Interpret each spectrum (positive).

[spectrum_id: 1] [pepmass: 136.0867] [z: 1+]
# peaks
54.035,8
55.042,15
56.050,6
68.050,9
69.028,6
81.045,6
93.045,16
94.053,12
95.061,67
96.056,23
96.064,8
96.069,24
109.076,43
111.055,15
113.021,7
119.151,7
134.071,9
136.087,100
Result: The ion is C7H10N3+. RT 472 s.
Peaks: 54.035 C3H4N+ (loss of C4H6N2) | 56.050 C3H6N+ (loss of C4H4N2) | 68.050 C4H6N+ (loss of C3H4N2) | 81.045 C4H5N2+ (loss of C3H5N) | 93.045 C5H5N2+ (loss of C2H5N) | 94.053 C5H6N2+• | 95.061 C5H7N2+ (loss of C2H3N) | 96.056 C4H6N3+ (loss of C3H4) | 109.076 C6H9N2+ (loss of HCN) | 136.087 C7H10N3+ precursor

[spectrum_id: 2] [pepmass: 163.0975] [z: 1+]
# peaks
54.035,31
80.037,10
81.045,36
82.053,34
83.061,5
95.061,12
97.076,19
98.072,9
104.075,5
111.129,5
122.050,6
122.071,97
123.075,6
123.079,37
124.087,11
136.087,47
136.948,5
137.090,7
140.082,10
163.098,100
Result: The ion is C8H11N4+. RT 481 s.
Peaks: 54.035 C3H4N+ | 80.037 C4H4N2+• | 81.045 C4H5N2+ (loss of C4H6N2) | 83.061 C4H7N2+ (loss of C4H4N2) | 95.061 C5H7N2+ (loss of C3H4N2) | 97.076 C5H9N2+ (loss of C3H2N2) | 98.072 C4H8N3+ (loss of C4H3N) | 122.071 C6H8N3+ (loss of C2H3N) | 123.079 C6H9N3+• | 124.087 C6H10N3+ (loss of C2HN) | 136.087 C7H10N3+ (loss of HCN) | 163.098 C8H11N4+ precursor

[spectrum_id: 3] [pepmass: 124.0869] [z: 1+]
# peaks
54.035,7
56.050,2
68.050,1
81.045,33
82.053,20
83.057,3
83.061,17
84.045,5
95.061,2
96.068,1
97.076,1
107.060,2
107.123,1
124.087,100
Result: The ion is C6H10N3+. RT 481 s.
Peaks: 54.035 C3H4N+ (loss of C3H6N2) | 56.050 C3H6N+ (loss of C3H4N2) | 68.050 C4H6N+ (loss of C2H4N2) | 81.045 C4H5N2+ (loss of C2H5N) | 83.061 C4H7N2+ (loss of C2H3N) | 95.061 C5H7N2+ (loss of CH3N) | 107.060 C6H7N2+ (loss of NH3) | 124.087 C6H10N3+ precursor

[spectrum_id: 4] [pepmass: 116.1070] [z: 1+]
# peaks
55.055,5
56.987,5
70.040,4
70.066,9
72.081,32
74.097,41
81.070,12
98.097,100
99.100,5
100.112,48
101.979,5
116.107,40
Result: The ion is C6H14NO+. Likely class: Organooxygen compounds. RT 482 s.
Peaks: 55.055 C4H7+ (loss of C2H7NO) | 70.066 C4H8N+ (loss of C2H6O) | 72.081 C4H10N+ (loss of C2H4O) | 74.097 C4H12N+ (loss of C2H2O) | 81.070 C6H9+ (loss of H2O + NH3) | 98.097 C6H12N+ (loss of H2O) | 116.107 C6H14NO+ precursor

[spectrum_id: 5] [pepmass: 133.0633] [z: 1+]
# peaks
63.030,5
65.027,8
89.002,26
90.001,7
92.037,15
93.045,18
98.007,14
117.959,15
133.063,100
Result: No confident match or formula. RT 488 s.

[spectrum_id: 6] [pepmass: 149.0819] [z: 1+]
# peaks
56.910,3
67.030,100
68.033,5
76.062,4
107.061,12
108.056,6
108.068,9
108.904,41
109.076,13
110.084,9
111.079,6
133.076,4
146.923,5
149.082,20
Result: C7H9N4+; most likely C7H8N4 as [M+H]+. No structure assigned. RT 491 s.
Peaks: 67.030 C3H3N2+ (loss of C4H6N2) | 107.061 C6H7N2+ (loss of CH2N2) | 108.056 C5H6N3+ (loss of C2H3N) | 109.076 C6H9N2+ (loss of CN2) | 149.082 C7H9N4+ precursor
Structure candidates for C7H8N4 [M+H]+, most likely first: 0.39 (2,6-dimethylpyrimidin-4-yl)cyanamide, Cc1cc(NC#N)nc(C)n1 | 0.28 (4,6-Dimethylpyrimidin-2-yl)cyanamide, Cc1cc(C)nc(NC#N)n1 | 0.06 5,7-dimethyl-[1,2,4]triazolo[1,5-a]pyrimidine, Cc1cc(C)n2ncnc2n1 | 0.27 not listed

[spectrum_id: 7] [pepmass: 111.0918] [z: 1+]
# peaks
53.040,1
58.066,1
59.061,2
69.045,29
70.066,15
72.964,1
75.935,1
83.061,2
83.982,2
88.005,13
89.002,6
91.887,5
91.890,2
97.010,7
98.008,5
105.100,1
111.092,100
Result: The ion is C6H11N2+. RT 491 s.
Peaks: 53.040 C4H5+ (loss of C2H6N2) | 58.066 C3H8N+ (loss of C3H3N) | 59.061 C2H7N2+ (loss of C4H4) | 69.045 C3H5N2+ (loss of C3H6) | 70.066 C4H8N+ (loss of C2H3N) | 83.061 C4H7N2+ (loss of C2H4) | 111.092 C6H11N2+ precursor

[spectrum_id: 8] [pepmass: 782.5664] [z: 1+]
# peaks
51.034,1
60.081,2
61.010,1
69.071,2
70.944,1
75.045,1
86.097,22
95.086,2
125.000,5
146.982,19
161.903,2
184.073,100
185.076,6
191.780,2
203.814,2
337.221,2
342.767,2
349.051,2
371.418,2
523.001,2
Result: The ion is C42H82NNaO8P+. Likely class: Glycerophospholipids. RT 491 s.
Peaks: 86.097 C5H12N+ | 146.982 C2H5NaO4P+

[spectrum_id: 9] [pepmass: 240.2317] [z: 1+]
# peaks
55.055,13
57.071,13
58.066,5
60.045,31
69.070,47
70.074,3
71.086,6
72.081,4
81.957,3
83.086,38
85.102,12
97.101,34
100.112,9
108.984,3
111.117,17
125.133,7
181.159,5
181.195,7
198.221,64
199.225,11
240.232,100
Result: The ion is C15H30NO+. RT 492 s.
Peaks: 55.055 C4H7+ | 57.071 C4H9+ | 58.066 C3H8N+ | 60.045 C2H6NO+ | 69.070 C5H9+ | 71.086 C5H11+ | 72.081 C4H10N+ | 83.086 C6H11+ | 85.102 C6H13+ | 97.101 C7H13+ | 100.112 C6H14N+ | 111.117 C8H15+ | 125.133 C9H17+ | 181.159 C12H21O+ (loss of C3H9N) | 181.195 C13H25+ (loss of C2H5NO) | 198.221 C13H28N+ (loss of C2H2O) | 240.232 C15H30NO+ precursor

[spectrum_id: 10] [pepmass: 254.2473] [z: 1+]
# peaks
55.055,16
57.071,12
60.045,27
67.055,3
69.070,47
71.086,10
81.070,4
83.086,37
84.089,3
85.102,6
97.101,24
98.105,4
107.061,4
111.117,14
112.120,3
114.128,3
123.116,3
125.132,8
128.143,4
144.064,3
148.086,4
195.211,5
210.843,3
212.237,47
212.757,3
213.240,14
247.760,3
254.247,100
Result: The ion is C16H32NO+. May be an in-source fragment. RT 492 s.
Peaks: 55.055 C4H7+ | 57.071 C4H9+ | 60.045 C2H6NO+ | 67.055 C5H7+ | 69.070 C5H9+ | 71.086 C5H11+ | 81.070 C6H9+ | 83.086 C6H11+ | 85.102 C6H13+ | 97.101 C7H13+ | 111.117 C8H15+ | 114.128 C7H16N+ | 123.116 C9H15+ | 125.132 C9H17+ | 128.143 C8H18N+ | 195.211 C14H27+ (loss of C2H5NO) | 212.237 C14H30N+ (loss of C2H2O) | 254.247 C16H32NO+ precursor

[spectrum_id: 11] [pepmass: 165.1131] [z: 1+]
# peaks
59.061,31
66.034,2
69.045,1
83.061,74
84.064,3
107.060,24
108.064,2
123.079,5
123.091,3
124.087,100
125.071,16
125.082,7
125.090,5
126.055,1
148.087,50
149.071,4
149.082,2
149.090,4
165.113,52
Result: The ion is C8H13N4+. RT 492 s.
Peaks: 59.061 C2H7N2+ | 83.061 C4H7N2+ (loss of C4H6N2) | 107.060 C6H7N2+ (loss of C2H6N2) | 124.087 C6H10N3+ (loss of C2H3N) | 125.082 C5H9N4+ (loss of C3H4) | 148.087 C8H10N3+ (loss of NH3) | 165.113 C8H13N4+ precursor

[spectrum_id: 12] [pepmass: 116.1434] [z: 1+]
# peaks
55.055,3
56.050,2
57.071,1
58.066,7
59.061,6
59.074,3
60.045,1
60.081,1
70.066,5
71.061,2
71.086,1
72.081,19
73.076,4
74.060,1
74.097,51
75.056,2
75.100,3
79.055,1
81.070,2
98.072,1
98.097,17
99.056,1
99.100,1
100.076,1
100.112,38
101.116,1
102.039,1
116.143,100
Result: The ion is C7H18N+. Likely class: Organonitrogen compounds. RT 493 s.
Peaks: 55.055 C4H7+ (loss of C3H11N) | 58.066 C3H8N+ (loss of C4H10) | 72.081 C4H10N+ (loss of C3H8) | 74.097 C4H12N+ (loss of C3H6) | 100.112 C6H14N+ (loss of CH4) | 116.143 C7H18N+ precursor
Structure candidates for C7H17N [M+H]+, most likely first: 0.06 Tuaminoheptane, CCCCCC(C)N | 0.04 CCCN(CC)CC | 0.90 not listed

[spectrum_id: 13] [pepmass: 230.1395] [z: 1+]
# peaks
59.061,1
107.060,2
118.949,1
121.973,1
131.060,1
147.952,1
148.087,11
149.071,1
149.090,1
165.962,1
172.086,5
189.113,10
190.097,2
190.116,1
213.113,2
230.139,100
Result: The ion is C12H16N5+. RT 493 s.
Peaks: 59.061 C2H7N2+ | 107.060 C6H7N2+ | 131.060 C8H7N2+ (loss of C4H9N3) | 148.087 C8H10N3+ (loss of C4H6N2) | 172.086 C10H10N3+ (loss of C2H6N2) | 189.113 C10H13N4+ (loss of C2H3N) | 213.113 C12H13N4+ (loss of NH3) | 230.139 C12H16N5+ precursor

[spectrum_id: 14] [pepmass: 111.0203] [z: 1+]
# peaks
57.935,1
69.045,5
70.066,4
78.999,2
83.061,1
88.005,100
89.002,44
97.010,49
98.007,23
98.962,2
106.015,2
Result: Unassigned. RT 494 s.

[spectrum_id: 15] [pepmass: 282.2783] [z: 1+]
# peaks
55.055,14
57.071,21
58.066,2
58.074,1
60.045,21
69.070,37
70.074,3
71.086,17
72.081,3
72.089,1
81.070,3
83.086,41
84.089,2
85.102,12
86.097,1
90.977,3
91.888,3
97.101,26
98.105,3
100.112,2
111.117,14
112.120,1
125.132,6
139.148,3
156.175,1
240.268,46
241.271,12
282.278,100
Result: The ion is C18H36NO+. RT 494 s.
Peaks: 55.055 C4H7+ | 57.071 C4H9+ | 58.066 C3H8N+ | 60.045 C2H6NO+ | 69.070 C5H9+ | 71.086 C5H11+ | 72.081 C4H10N+ | 81.070 C6H9+ | 83.086 C6H11+ | 85.102 C6H13+ | 97.101 C7H13+ | 111.117 C8H15+ | 125.132 C9H17+ | 139.148 C10H19+ | 240.268 C16H34N+ (loss of C2H2O) | 282.278 C18H36NO+ precursor
Structure candidates, most likely first: 0.27 N-[(E)-hexadec-2-enyl]acetamide, CCCCCCCCCCCCCC=CCNC(C)=O as [M+H]+ | 0.08 N-[(2S,3R)-3-hydroxyhexadecan-2-yl]acetamide, CCCCCCCCCCCCCC(O)C(C)NC(C)=O as [M+H-H2O]+ | 0.65 not listed

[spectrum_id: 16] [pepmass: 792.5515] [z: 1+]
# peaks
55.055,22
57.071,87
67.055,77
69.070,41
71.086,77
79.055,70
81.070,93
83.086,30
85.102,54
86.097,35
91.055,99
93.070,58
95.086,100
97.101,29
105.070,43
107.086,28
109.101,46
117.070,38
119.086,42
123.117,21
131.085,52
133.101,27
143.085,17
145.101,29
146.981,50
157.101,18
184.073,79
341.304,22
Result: The ion is C45H79NO8P+. Likely class: Glycerophospholipids. RT 494 s.
Peaks: 55.055 C4H7+ | 57.071 C4H9+ | 67.055 C5H7+ | 69.070 C5H9+ | 71.086 C5H11+ | 79.055 C6H7+ | 81.070 C6H9+ | 83.086 C6H11+ | 85.102 C6H13+ | 86.097 C5H12N+ | 91.055 C7H7+ | 93.070 C7H9+ | 95.086 C7H11+ | 97.101 C7H13+ | 105.070 C8H9+ | 107.086 C8H11+ | 109.101 C8H13+ | 117.070 C9H9+ | 119.086 C9H11+ | 123.117 C9H15+ | 131.085 C10H11+ | 133.101 C10H13+ | 143.085 C11H11+ | 145.101 C11H13+ | 157.101 C12H13+ | 184.073 C5H15NO4P+ | 341.304 C21H41O3+

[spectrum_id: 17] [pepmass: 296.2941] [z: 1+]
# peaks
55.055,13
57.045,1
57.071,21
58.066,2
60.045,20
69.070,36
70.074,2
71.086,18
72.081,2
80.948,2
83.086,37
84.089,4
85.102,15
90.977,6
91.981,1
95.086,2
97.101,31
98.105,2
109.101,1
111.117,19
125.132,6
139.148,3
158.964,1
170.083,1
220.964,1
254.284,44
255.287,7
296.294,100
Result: The ion is C19H38NO+. RT 495 s.
Peaks: 55.055 C4H7+ | 57.071 C4H9+ | 58.066 C3H8N+ | 60.045 C2H6NO+ | 69.070 C5H9+ | 71.086 C5H11+ | 72.081 C4H10N+ | 83.086 C6H11+ | 85.102 C6H13+ | 97.101 C7H13+ | 111.117 C8H15+ | 125.132 C9H17+ | 139.148 C10H19+ | 254.284 C17H36N+ (loss of C2H2O) | 296.294 C19H38NO+ precursor

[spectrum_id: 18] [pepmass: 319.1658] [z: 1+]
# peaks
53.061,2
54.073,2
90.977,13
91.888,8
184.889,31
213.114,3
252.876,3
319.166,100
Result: Not annotated. RT 495 s.

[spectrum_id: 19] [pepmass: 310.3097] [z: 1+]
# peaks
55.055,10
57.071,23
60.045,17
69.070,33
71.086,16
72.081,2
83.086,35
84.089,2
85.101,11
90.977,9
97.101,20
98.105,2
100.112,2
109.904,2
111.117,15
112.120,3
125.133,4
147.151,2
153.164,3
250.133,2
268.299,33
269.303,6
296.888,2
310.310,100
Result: The ion is C20H40NO+. RT 496 s.
Peaks: 55.055 C4H7+ | 57.071 C4H9+ | 60.045 C2H6NO+ | 69.070 C5H9+ | 71.086 C5H11+ | 72.081 C4H10N+ | 83.086 C6H11+ | 85.101 C6H13+ | 97.101 C7H13+ | 100.112 C6H14N+ | 111.117 C8H15+ | 125.133 C9H17+ | 153.164 C11H21+ | 268.299 C18H38N+ (loss of C2H2O) | 310.310 C20H40NO+ precursor
Structure candidates for C20H39NO [M+H]+, most likely first: 0.30 N-[(Z)-octadec-9-enyl]acetamide, CCCCCCCCC=CCCCCCCCCNC(C)=O | 0.70 not listed

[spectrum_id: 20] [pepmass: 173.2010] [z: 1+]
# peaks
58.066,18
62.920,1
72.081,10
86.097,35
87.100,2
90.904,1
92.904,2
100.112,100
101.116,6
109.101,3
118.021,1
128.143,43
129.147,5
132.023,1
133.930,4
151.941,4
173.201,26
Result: C10H25N2+; most likely C10H24N2 as [M+H]+. No structure assigned. Likely class: Organonitrogen compounds. RT 496 s.
Peaks: 58.066 C3H8N+ | 72.081 C4H10N+ | 86.097 C5H12N+ (loss of C5H13N) | 100.112 C6H14N+ (loss of C4H11N) | 128.143 C8H18N+ (loss of C2H7N) | 173.201 C10H25N2+ precursor
Structure candidates for C10H24N2 [M+H]+, most likely first: 0.11 1-N,1-N,3-N-triethylbutane-1,3-diamine, CCNC(C)CCN(CC)CC | 0.89 not listed

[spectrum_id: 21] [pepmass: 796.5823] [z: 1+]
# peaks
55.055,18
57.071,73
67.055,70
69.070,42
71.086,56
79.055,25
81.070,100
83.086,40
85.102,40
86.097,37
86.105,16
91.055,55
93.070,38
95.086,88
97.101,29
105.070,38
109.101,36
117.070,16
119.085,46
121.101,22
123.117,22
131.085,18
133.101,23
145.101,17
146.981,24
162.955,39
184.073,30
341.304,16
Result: The ion is C45H83NO8P+. Likely class: Glycerophospholipids. RT 497 s.
Peaks: 55.055 C4H7+ | 57.071 C4H9+ | 67.055 C5H7+ | 69.070 C5H9+ | 71.086 C5H11+ | 79.055 C6H7+ | 81.070 C6H9+ | 83.086 C6H11+ | 85.102 C6H13+ | 86.097 C5H12N+ | 91.055 C7H7+ | 93.070 C7H9+ | 95.086 C7H11+ | 97.101 C7H13+ | 105.070 C8H9+ | 109.101 C8H13+ | 117.070 C9H9+ | 119.085 C9H11+ | 121.101 C9H13+ | 123.117 C9H15+ | 131.085 C10H11+ | 133.101 C10H13+ | 145.101 C11H13+ | 184.073 C5H15NO4P+

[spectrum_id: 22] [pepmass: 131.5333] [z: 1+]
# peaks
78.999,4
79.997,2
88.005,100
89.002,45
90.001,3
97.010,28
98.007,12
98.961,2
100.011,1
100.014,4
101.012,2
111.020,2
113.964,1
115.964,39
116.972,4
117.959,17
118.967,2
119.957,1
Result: Not annotated. RT 498 s.

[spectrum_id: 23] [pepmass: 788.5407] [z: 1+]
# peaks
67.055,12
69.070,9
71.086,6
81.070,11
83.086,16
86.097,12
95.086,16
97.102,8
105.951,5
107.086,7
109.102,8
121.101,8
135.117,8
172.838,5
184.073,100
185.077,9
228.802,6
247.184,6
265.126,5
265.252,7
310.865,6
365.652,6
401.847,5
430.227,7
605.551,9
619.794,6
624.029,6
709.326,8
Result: C42H79NO10P+; most likely C42H78NO10P as [M+H]+. No structure assigned. Likely class: Glycerophospholipids. RT 503 s.
Peaks: 67.055 C5H7+ | 69.070 C5H9+ | 71.086 C5H11+ | 81.070 C6H9+ | 83.086 C6H11+ | 86.097 C5H12N+ | 95.086 C7H11+ | 97.102 C7H13+ | 107.086 C8H11+ | 109.102 C8H13+ | 121.101 C9H13+ | 135.117 C10H15+ | 184.073 C5H15NO4P+ | 265.252 C18H33O+ | 605.551 C39H73O4+

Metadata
Instrument: Q Exactive
Study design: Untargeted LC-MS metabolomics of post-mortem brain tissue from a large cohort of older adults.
Run type: blank
Data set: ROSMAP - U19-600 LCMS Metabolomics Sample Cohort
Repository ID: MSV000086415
